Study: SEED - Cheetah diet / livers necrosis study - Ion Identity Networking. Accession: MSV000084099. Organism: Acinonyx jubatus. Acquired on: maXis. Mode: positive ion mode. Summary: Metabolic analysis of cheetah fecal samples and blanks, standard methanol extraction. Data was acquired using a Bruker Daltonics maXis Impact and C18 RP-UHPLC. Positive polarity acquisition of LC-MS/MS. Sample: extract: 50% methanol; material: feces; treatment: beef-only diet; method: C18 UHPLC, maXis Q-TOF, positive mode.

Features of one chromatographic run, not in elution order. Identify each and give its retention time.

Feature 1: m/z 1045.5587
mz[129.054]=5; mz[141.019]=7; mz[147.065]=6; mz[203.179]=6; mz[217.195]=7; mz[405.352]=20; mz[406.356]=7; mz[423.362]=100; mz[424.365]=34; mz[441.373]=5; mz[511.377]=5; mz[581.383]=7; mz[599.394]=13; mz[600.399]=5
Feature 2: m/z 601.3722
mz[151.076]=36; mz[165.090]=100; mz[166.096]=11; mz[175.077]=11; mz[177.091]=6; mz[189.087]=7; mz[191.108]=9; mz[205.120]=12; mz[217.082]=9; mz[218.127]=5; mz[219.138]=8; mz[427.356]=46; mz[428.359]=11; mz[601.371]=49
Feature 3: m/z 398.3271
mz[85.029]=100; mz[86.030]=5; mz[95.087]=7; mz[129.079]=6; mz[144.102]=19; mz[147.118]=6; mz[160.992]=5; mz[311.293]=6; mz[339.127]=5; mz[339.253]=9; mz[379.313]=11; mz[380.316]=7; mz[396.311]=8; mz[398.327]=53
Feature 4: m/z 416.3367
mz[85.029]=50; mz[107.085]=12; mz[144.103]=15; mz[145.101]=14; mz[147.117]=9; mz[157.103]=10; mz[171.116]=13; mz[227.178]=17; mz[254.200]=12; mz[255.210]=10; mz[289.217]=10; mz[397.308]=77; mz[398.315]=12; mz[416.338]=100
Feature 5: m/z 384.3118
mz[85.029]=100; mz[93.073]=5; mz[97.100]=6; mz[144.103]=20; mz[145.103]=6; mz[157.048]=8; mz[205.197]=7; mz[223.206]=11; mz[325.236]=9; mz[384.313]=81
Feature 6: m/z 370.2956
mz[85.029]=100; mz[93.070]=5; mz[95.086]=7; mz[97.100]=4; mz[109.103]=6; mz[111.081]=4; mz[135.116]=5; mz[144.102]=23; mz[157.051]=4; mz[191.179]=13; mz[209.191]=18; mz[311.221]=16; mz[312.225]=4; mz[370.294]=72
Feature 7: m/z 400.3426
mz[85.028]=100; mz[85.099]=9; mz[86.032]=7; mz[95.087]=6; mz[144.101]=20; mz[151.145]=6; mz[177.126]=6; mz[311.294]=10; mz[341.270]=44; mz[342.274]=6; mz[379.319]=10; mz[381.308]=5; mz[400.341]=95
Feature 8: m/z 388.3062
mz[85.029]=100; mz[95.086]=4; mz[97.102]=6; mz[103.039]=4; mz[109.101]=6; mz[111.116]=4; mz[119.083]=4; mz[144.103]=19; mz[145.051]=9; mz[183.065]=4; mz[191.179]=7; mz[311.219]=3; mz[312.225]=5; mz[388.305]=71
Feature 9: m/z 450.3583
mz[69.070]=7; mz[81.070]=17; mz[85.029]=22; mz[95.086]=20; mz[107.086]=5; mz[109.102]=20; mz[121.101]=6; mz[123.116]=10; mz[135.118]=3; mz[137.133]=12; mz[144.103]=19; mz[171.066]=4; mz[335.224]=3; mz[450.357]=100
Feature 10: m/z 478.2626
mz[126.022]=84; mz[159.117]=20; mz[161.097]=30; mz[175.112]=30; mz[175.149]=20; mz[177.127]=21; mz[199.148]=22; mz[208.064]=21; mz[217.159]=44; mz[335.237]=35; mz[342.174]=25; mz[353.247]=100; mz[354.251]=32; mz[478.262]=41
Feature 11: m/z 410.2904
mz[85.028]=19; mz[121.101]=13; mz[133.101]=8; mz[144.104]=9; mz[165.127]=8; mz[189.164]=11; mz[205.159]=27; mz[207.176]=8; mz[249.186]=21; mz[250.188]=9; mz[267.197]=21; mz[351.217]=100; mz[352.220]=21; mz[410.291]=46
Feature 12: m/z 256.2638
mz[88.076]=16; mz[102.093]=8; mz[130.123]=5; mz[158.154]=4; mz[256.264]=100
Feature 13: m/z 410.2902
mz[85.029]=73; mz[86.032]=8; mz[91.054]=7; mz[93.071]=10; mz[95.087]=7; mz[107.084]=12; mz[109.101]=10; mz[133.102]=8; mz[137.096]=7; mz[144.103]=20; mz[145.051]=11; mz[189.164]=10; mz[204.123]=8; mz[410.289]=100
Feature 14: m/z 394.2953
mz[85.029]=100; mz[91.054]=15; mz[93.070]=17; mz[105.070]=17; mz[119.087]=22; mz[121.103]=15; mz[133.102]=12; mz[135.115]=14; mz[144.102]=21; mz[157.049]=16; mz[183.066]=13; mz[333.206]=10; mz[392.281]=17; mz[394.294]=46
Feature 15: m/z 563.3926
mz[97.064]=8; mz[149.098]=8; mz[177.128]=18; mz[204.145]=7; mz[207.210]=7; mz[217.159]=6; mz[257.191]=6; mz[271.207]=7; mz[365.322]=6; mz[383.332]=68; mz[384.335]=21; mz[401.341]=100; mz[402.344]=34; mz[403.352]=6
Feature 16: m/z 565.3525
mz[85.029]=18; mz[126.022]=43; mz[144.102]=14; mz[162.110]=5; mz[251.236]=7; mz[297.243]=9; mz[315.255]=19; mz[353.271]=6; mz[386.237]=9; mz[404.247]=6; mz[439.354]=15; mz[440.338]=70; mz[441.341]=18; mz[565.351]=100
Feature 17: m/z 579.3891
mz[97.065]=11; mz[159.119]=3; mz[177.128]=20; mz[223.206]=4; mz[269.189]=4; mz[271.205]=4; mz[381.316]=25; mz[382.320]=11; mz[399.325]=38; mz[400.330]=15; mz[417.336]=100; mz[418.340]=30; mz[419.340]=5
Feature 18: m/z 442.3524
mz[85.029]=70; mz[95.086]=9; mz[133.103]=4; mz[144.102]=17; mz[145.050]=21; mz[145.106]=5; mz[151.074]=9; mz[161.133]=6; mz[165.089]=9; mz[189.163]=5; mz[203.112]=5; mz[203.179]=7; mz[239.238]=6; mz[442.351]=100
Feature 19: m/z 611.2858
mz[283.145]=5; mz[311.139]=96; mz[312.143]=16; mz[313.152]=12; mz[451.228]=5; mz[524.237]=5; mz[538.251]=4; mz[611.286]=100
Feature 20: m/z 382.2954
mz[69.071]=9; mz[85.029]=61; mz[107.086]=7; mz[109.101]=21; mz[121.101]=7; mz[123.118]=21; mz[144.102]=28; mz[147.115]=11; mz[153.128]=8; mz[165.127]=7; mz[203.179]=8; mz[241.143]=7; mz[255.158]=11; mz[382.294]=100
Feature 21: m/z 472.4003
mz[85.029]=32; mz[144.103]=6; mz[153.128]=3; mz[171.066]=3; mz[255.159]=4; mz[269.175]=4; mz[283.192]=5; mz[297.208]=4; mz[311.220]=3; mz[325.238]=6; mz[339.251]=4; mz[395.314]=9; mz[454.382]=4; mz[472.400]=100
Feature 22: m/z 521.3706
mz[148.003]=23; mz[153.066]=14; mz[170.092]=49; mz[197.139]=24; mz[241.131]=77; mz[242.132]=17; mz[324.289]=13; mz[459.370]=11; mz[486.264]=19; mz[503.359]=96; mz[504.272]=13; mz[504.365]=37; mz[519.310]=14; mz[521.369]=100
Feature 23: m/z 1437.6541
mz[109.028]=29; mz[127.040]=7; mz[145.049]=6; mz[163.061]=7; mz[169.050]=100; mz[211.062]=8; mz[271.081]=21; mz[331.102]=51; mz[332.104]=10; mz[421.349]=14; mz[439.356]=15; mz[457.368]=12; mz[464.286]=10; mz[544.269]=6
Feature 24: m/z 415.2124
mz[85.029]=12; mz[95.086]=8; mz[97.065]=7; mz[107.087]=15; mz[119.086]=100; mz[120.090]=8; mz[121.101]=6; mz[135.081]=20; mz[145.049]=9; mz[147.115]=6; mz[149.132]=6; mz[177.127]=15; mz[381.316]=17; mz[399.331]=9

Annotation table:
1 (1045.5587): Ion C52H85O21+, likely [M+H]+ of C52H84O21; structure open. tR 5.4 min.
Candidates for C52H84O21 [M+H]+, with the chance of each: CC1OC(OC2C(OC3C(OC4CCC5(C)C(CCC6(C)C5CC=C5C7CC(C)(C)CC(OC8OCC(O)C(O)C8O)C7(C)CCC56C)C4(C)CO)OC(C(=O)O)C(O)C3O)OCC(O)C2O)C(O)C(O)C1O: 18%; not listed: 82%
Fragment ions: 599.394: C36H55O7+; 581.383: C36H53O6+; 441.373: C30H49O2+; 423.362: C30H47O+; 405.352: C30H45+; 217.195: C16H25+; 203.179: C15H23+; 147.065: C6H11O4+; 141.019: C6H5O4+; 129.054: C6H9O3+
2 (601.3722): Ion C33H54NaO8+, likely [M+Na]+ of C33H54O8; structure open. This ion alone may not settle the call. Estimated probability 0.91. tR 6.0 min.
Fragment ions: 601.371: precursor; 219.138: C14H19O2+; 205.120: C11H18NaO2+; 191.108: C12H15O2+; 177.091: C11H13O2+; 165.090: C8H14NaO2+; 151.076: C9H11O2+
3 (398.3271): Fragments are those of a acylcarnitine. Mass fits CAR 16:1, C23H43NO4, as [M+H]+. The chain is known only by its carbons and double bonds. tR 6.3 min.
Fragment ions: 398.327: precursor; 380.316: C23H42NO3+ loss of H2O; 339.253: C20H35O4+ loss of C3H9N; 147.118: C11H15+; 144.102: C7H14NO2+; 85.029: C4H5O2+
4 (416.3367): acylcarnitine; CAR 16:0;O; C23H45NO5; [M+H]+. tR 6.2 min.
Fragment ions: 416.338: precursor; 147.117: C11H15+; 145.101: C11H13+; 144.103: C7H14NO2+; 107.085: C8H11+; 85.029: C4H5O2+
5 (384.3118): Lipid: CAR 15:1 (C22H41NO4, [M+H]+). tR 6.1 min.
Fragment ions: 384.313: precursor; 223.206: C15H27O+ loss of C7H15NO3; 144.103: C7H14NO2+; 85.029: C4H5O2+
6 (370.2956): [M+H]+ of CAR 14:1, C21H39NO4 (rule-based lipid annotation). tR 5.9 min.
Fragment ions: 370.294: precursor; 311.221: C18H31O4+ loss of C3H9N; 209.191: C14H25O+ loss of C7H15NO3; 144.102: C7H14NO2+; 135.116: C10H15+; 95.086: C7H11+; 93.070: C7H9+; 85.029: C4H5O2+
7 (400.3426): Fragments are those of a acylcarnitine. Mass fits CAR 16:0, C23H45NO4, as [M+H]+. tR 6.6 min.
Fragment ions: 400.341: precursor; 341.270: C20H37O4+ loss of C3H9N; 144.101: C7H14NO2+; 95.087: C7H11+; 85.028: C4H5O2+
8 (388.3062): Fragments are those of a acylcarnitine. Mass fits CAR 14:0;O, C21H41NO5, as [M+H]+. tR 5.6 min.
Fragment ions: 388.305: precursor; 191.179: C14H23+ loss of C7H19NO5; 183.065: C9H11O4+; 144.103: C7H14NO2+; 109.101: C8H13+; 103.039: C4H7O3+; 97.102: C7H13+; 85.029: C4H5O2+
9 (450.3583): CAR 20:3, C27H47NO4, [M+H]+; acylcarnitine by its class-specific fragments. tR 6.7 min.
Fragment ions: 450.357: precursor; 171.066: C8H11O4+; 144.103: C7H14NO2+; 137.133: C10H17+; 135.118: C10H15+; 123.116: C9H15+; 121.101: C9H13+; 109.102: C8H13+; 107.086: C8H11+; 95.086: C7H11+; 85.029: C4H5O2+; 81.070: C6H9+; 69.070: C5H9+
10 (478.2626): Ion C26H40NO5S+, likely [M+H]+ of C26H39NO5S; structure open. Estimated probability 0.92. tR 5.3 min.
Candidates, with the chance of each: CC(CCC(=O)NCCS(=O)(=O)O)C1CCC2C3C=CC4=CC(=O)CCC4(C)C3CCC12C as [M+H]+ (in silico): 17%; CC(CCC(=O)NCCS(=O)(=O)O)C1CCC2C3C(O)CC4=CC(=O)CCC4(C)C3CCC12C as [M+H-H2O]+: 6%; not listed: 77%
Fragment ions: 478.262: precursor; 353.247: C24H33O2+ loss of C2H7NO3S; 342.174: C17H28NO4S+ loss of C9H12O; 335.237: C24H31O+ loss of C2H9NO4S; 217.159: C15H21O+; 208.064: C7H14NO4S+; 199.148: C15H19+; 177.127: C12H17O+; 175.149: C13H19+; 175.112: C12H15O+; 161.097: C11H13O+; 159.117: C12H15+; 126.022: C2H8NO3S+
11 (410.2904): Ion formula C23H40NO5+; adduct and structure open. tR 5.7 min.
Fragment ions: 410.291: precursor; 351.217: C20H31O5+ loss of C3H9N; 249.186: C16H25O2+ loss of C7H15NO3; 205.159: C14H21O+; 189.164: C14H21+; 133.101: C10H13+; 121.101: C9H13+; 85.028: C4H5O2+
12 (256.2638): Ion C16H34NO+, likely [M+H]+ of C16H33NO; structure open. tR 7.9 min.
Candidates for C16H33NO [M+H]+, with the chance of each: N-heptyl-7-methyloctanamide, CCCCCCCNC(=O)CCCCCC(C)C: 22%; Palmitamide, CCCCCCCCCCCCCCCC(N)=O: 7%; N-dodecylbutanamide, CCCCCCCCCCCCNC(=O)CCC: 5%; N-tetradecylacetamide, CCCCCCCCCCCCCCNC(C)=O: 4%; amylamine-C11:0, CCCCCCCCCCC(=O)NCCCCC: 3%; not listed: 59%
Fragment ions: 256.264: precursor; 158.154: C9H20NO+ loss of C7H14; 130.123: C7H16NO+ loss of C9H18; 88.076: C4H10NO+ loss of C12H24
13 (410.2902): Lipid: CAR 16:3;O (C23H39NO5, [M+H]+). tR 5.3 min.
Fragment ions: 410.289: precursor; 204.123: C9H18NO4+; 189.164: C14H21+; 145.051: C6H9O4+; 144.103: C7H14NO2+; 137.096: C9H13O+; 133.102: C10H13+; 109.101: C8H13+; 95.087: C7H11+; 93.071: C7H9+; 91.054: C7H7+; 85.029: C4H5O2+
14 (394.2953): Ion formula C23H40NO4+; adduct and structure open. tR 5.9 min.
Fragment ions: 394.294: precursor; 183.066: C9H11O4+; 144.102: C7H14NO2+; 133.102: C10H13+; 119.087: C9H11+; 105.070: C8H9+; 93.070: C7H9+; 91.054: C7H7+; 85.029: C4H5O2+
15 (563.3926): Ion C33H55O7+, likely [M+H]+ of C33H54O7; structure open. Class: Steroids and steroid derivatives. tR 7.5 min.
Fragment ions: 401.341: C27H45O2+ loss of C6H10O5; 383.332: C27H43O+ loss of C6H12O6; 365.322: C27H41+ loss of C6H14O7; 271.207: C19H27O+; 257.191: C18H25O+; 217.159: C15H21O+; 207.210: C15H27+; 177.128: C12H17O+
16 (565.3525): Ion C27H53N2O8S+, likely [M+H]+ of C27H52N2O8S; structure open. Class: Fatty Acyls. Estimated probability 0.96. tR 5.2 min.
Candidates for C27H52N2O8S [M+H]+, with the chance of each: C[N+](C)(C)CC(CC(=O)[O-])OC(=O)CCCCCCCCCCCCCCCCC(=O)NCCS(=O)(=O)O (in silico): 22%; not listed: 78%
Fragment ions: 565.351: precursor; 440.338: C25H46NO5+ loss of C2H7NO3S; 439.354: C25H47N2O4+ loss of C2H6O4S; 404.247: C20H38NO5S+ loss of C7H15NO3; 386.237: C20H36NO4S+ loss of C7H17NO4; 315.255: C18H35O4+; 297.243: C18H33O3+; 144.102: C7H14NO2+; 126.022: C2H8NO3S+; 85.029: C4H5O2+
17 (579.3891): Ion C33H55O8+, likely [M+H]+ of C33H54O8; structure open. Class: Steroids and steroid derivatives. Estimated probability 0.97. tR 6.0 min.
Fragment ions: 417.336: C27H45O3+ loss of C6H10O5; 381.316: C27H41O+ loss of C6H14O7; 177.128: C12H17O+; 97.065: C6H9O+
18 (442.3524): CAR 18:1;O, C25H47NO5, [M+H]+; acylcarnitine by its class-specific fragments. tR 6.4 min.
Fragment ions: 442.351: precursor; 239.238: C16H31O+; 203.179: C15H23+; 189.163: C14H21+; 161.133: C12H17+; 145.050: C6H9O4+; 144.102: C7H14NO2+; 95.086: C7H11+; 85.029: C4H5O2+
19 (611.2858): Ion C35H39N4O6+, likely [M+H]+ of C35H38N4O6; structure open. tR 6.7 min.
Candidates for C35H38N4O6 [M+H]+, with the chance of each: C=CC1=C(C)C(C=c2[nH]c(=Cc3[nH]c(C=C4NC(=O)C(C)=C4C=C)c(C)c3CCC(=O)OC)c(CCC(=O)OC)c2C)=NC1=O: 30%; C=CC1=C(C)C(C=C2NC(=O)C(CCC(=O)OC)=C2C)=NC1=Cc1[nH]c(C=C2NC(=O)C(CCC(=O)OC)=C2C)c(C=C)c1C: 4%; C=CC1=C(C)C(=O)NC1=Cc1[nH]c(C=c2[nH]c(=CC3=NC(=O)C(C)=C3C=C)c(C)c2CCC(=O)OC)c(CCC(=O)OC)c1C: 3%; not listed: 63%
Fragment ions: 611.286: precursor; 451.228: C31H31O3+ loss of C4H8N4O3; 313.152: C15H23NO6+•; 311.139: C18H19N2O3+; 283.145: C17H19N2O2+
20 (382.2954): Level 3: CAR 15:2 | C22H39NO4 | [M+H]+. tR 5.7 min.
Fragment ions: 382.294: precursor; 241.143: C13H21O4+ loss of C9H19N; 203.179: C15H23+ loss of C7H17NO4; 165.127: C11H17O+; 153.128: C10H17O+; 144.102: C7H14NO2+; 123.118: C9H15+; 121.101: C9H13+; 109.101: C8H13+; 107.086: C8H11+; 85.029: C4H5O2+; 69.071: C5H9+
21 (472.4003): Level 3: CAR 20:0;O | C27H53NO5 | [M+H]+. tR 6.0 min.
Fragment ions: 472.400: precursor; 255.159: C14H23O4+; 171.066: C8H11O4+; 153.128: C10H17O+; 144.103: C7H14NO2+; 85.029: C4H5O2+
22 (521.3706): Ion C28H49N4O5+, likely [M+H]+ of C28H48N4O5; structure open. Estimated probability 0.91. tR 5.2 min.
Candidates for C28H48N4O5 [M+H]+, with the chance of each: CCCCCCC(O)CC=CCCCCCCCC(=O)NCCC(=O)NC(Cc1cncn1C)C(=O)O (in silico): 16%; not listed: 84%
Fragment ions: 521.369: precursor; 503.359: C28H47N4O4+ loss of H2O; 459.370: C27H47N4O2+ loss of CH2O3; 197.139: C9H17N4O+; 170.092: C7H12N3O2+; 153.066: C7H9N2O2+
23 (1437.6541): Level 3: C67H104O33 | [M+H]+ | soyasaponin Ab or isomer | CC(=O)OCC1OC(OC2C(O)COC(OC3C(O)C(C)(C)CC4C5=CCC6C7(C)CCC(OC8OC(C(=O)O)C(O)C(O)C8OC8OC(CO)C(O)C(O)C8OC8OC(CO)C(O)C(O)C8O)C(C)(CO)C7CCC6(C)C5(C)CCC43C)C2O)C(OC(C)=O)C(OC(C)=O)C1OC(C)=O. tR 5.1 min.
24 (415.2124): Ion formula C24H31O6+; adduct and structure open. Estimated probability 0.96. tR 5.9 min.
Fragment ions: 177.127: C12H17O+; 149.132: C11H17+; 135.081: C9H11O+; 121.101: C9H13+; 119.086: C9H11+; 97.065: C6H9O+; 95.086: C7H11+; 85.029: C4H5O2+
